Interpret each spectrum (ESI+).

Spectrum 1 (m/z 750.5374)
91.054		21 "C7H7+"
93.069		23 "C7H9+"
95.085		18 "C7H11+"
97.064		7 "C6H9O+"
105.069		18 "C8H9+"
107.085		18 "C8H11+"
109.100		10 "C8H13+"
117.069		17 "C9H9+"
119.085		26 "C9H11+"
121.100		19 "C9H13+"
129.054		18 "C6H9O3+"
129.068		7 "C10H9+"
131.084		28 "C10H11+"
133.100		19 "C10H13+"
135.116		11 "C10H15+"
143.084		8 "C11H11+"
145.100		19 "C11H13+"
147.115		13 "C11H15+"
157.100		8 "C12H13+"
159.115		14 "C12H15+"
161.131		8 "C12H17+"
171.116		9 "C13H15+"
173.131		9 "C13H17+"
184.072		46 "C5H15NO4P+"
185.076		11
185.131		5 "C14H17+"
201.162		17 "C15H21+"
266.282		14 "C18H36N+"
267.208		5
294.313		36 "C20H40N+"
359.255		93 "C23H35O3+"
361.271		14 "C23H37O3+"
364.258		27 "C18H39NO4P+"
387.286		100 "C25H39O3+"
390.273		8 "C20H41NO4P+"
392.289		61 "C20H43NO4P+"
Annotation: Composition C43H77NO7P+; not identified further. Class: Glycerophospholipids. Estimated probability 1.00. Elutes at 2725 s.

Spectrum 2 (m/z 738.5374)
361.258		29 "C22H35NO3+•"
378.276		100 "C26H36NO+"
597.530		3
720.565		15
Annotation: Composition C42H77NO7P+; not identified further. Class: Glycerophospholipids. Estimated probability 0.90. Elutes at 2751 s.

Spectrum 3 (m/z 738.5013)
91.054		6 "C7H7+"
93.069		4
95.085		8 "C7H11+"
97.101		4
105.069		5 "C8H9+"
107.085		4
109.100		4 "C8H13+"
117.069		3
119.085		7 "C9H11+"
121.100		8 "C9H13+"
123.116		4
131.085		4
133.100		6 "C10H13+"
135.116		6 "C10H15+"
137.131		2
145.101		2
147.116		3
149.131		3
161.132		2
184.072		100 "C5H15NO4P+"
203.178		8 "C15H23+"
219.210		3
237.220		7 "C16H29O+"
269.225		3
311.256		64 "C19H35O3+"
330.277		4 "C22H36NO+"
365.266		5 "C22H37O4+"
597.484		50 "C39H65O4+"
Annotation: Composition C41H73NO8P+; not identified further. Class: Glycerophospholipids. Estimated probability 1.00. Elutes at 2088 s.

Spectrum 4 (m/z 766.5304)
91.054		7 "C7H7+"
93.069		5 "C7H9+"
95.085		14 "C7H11+"
97.101		7 "C7H13+"
105.069		8 "C8H9+"
107.085		5 "C8H11+"
109.100		10 "C8H13+"
111.116		3
117.069		4
119.085		13 "C9H11+"
121.100		12 "C9H13+"
123.116		5 "C9H15+"
131.085		5 "C10H11+"
133.100		9 "C10H13+"
135.116		8 "C10H15+"
143.084		2
145.100		2
147.116		4 "C11H15+"
149.131		5 "C11H17+"
157.100		3
159.115		2
161.131		3
163.147		3
171.115		3
184.072		100 "C5H15NO4P+"
185.131		2
203.178		14 "C15H23+"
247.240		4 "C18H31+"
265.251		12 "C18H33O+"
269.225		5 "C20H29+"
308.293		3
330.278		7 "C22H36NO+"
339.287		93 "C21H39O3+"
361.269		3
393.298		7 "C24H41O4+"
625.515		73 "C41H69O4+"
Annotation: Composition C43H77NO8P+; not identified further. Class: Glycerophospholipids. Estimated probability 0.99. Elutes at 2392 s.

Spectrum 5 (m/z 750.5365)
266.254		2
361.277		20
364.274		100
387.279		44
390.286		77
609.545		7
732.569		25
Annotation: Composition C43H77NO7P+; not identified further. Class: Glycerophospholipids. Estimated probability 0.98. Elutes at 2596 s.

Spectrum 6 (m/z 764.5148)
91.054		10 "C7H7+"
93.069		11 "C7H9+"
95.085		19 "C7H11+"
97.100		6 "C7H13+"
105.069		7 "C8H9+"
107.085		8 "C8H11+"
109.100		11 "C8H13+"
111.116		4
117.069		10 "C9H9+"
119.085		11 "C9H11+"
121.100		14 "C9H13+"
123.116		4 "C9H15+"
129.070		3
131.085		14 "C10H11+"
133.100		7 "C10H13+"
135.116		14 "C10H15+"
145.100		9 "C11H13+"
147.115		5 "C11H15+"
149.131		6 "C11H17+"
159.116		7 "C12H15+"
161.130		3
163.148		3
165.163		2
171.116		3
173.131		4
184.072		100 "C5H15NO4P+"
185.132		3
201.162		7 "C15H21+"
247.240		3
265.251		12 "C18H33O+"
308.290		4
328.261		11 "C22H34NO+"
337.272		7 "C21H37O3+"
339.287		100 "C21H39O3+"
393.297		6 "C24H41O4+"
623.498		76 "C41H67O4+"
Annotation: Composition C43H75NO8P+; not identified further. Class: Glycerophospholipids. Estimated probability 1.00. Elutes at 2208 s.

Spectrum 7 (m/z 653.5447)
91.054		28 "C7H7+"
93.069		24 "C7H9+"
95.085		50 "C7H11+"
97.101		18 "C7H13+"
105.069		24 "C8H9+"
107.085		13 "C8H11+"
109.100		31 "C8H13+"
111.116		10 "C8H15+"
117.069		22 "C9H9+"
119.085		100 "C9H11+"
121.100		14 "C9H13+"
123.116		15 "C9H15+"
129.069		7 "C10H9+"
131.085		31 "C10H11+"
133.100		18 "C10H13+"
135.116		9 "C10H15+"
137.131		6 "C10H17+"
143.084		9 "C11H11+"
145.100		20 "C11H13+"
147.116		10 "C11H15+"
157.100		7 "C12H13+"
159.115		12 "C12H15+"
161.131		7 "C12H17+"
171.115		6 "C13H15+"
173.131		8 "C13H17+"
184.072		4
185.131		6 "C14H17+"
187.147		4 "C14H19+"
201.162		8 "C15H21+"
267.267		4
313.251		3
341.302		7 "C21H41O3+"
391.143		3
541.245		21
597.309		16
653.545		52 "precursor"
Annotation: Composition C43H73O4+; not identified further. Class: Glycerolipids. Estimated probability 0.98. Elutes at 1901 s.

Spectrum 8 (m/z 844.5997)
95.085		8 "C7H11+"
97.101		5 "C7H13+"
109.101		6 "C8H13+"
111.116		3
120.965		3
121.100		5 "C9H13+"
123.116		3
135.116		4
149.132		3
182.190		2
184.072		73
185.076		5
236.028		11
247.239		3
252.267		10 "C17H34N+"
256.262		3
264.267		100 "C18H34N+"
265.250		7 "C18H33O+"
282.277		11 "C18H36NO+"
321.313		8 "C22H41O+"
339.287		7 "C21H39O3+"
340.291		3
352.283		5 "C21H38NO3+"
395.348		3
408.258		2
459.245		5
502.496		4
504.512		6 "C34H66NO+"
505.228		5
506.234		4
520.505		7 "C34H66NO2+"
659.593		71 "C43H79O4+"
Annotation: Fragments are those of a phosphatidylserine. Mass fits PS 40:2, C46H86NO10P, as [M+H]+. Sum composition; the individual chains are not resolved. Elutes at 2080 s.

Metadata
Organism: Homo sapiens
MS platform: LTQ Orbitrap Velos
Preparation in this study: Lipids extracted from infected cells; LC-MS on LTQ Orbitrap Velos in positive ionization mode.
Sample metadata: material: cells; time: 36 h post-infection; method: lipidomics, positive ionization, LTQ Orbitrap Velos; treatment: icSARS-CoV delta ORF6 mutant infection; strain: 2B4; dose: MOI 5
Dataset: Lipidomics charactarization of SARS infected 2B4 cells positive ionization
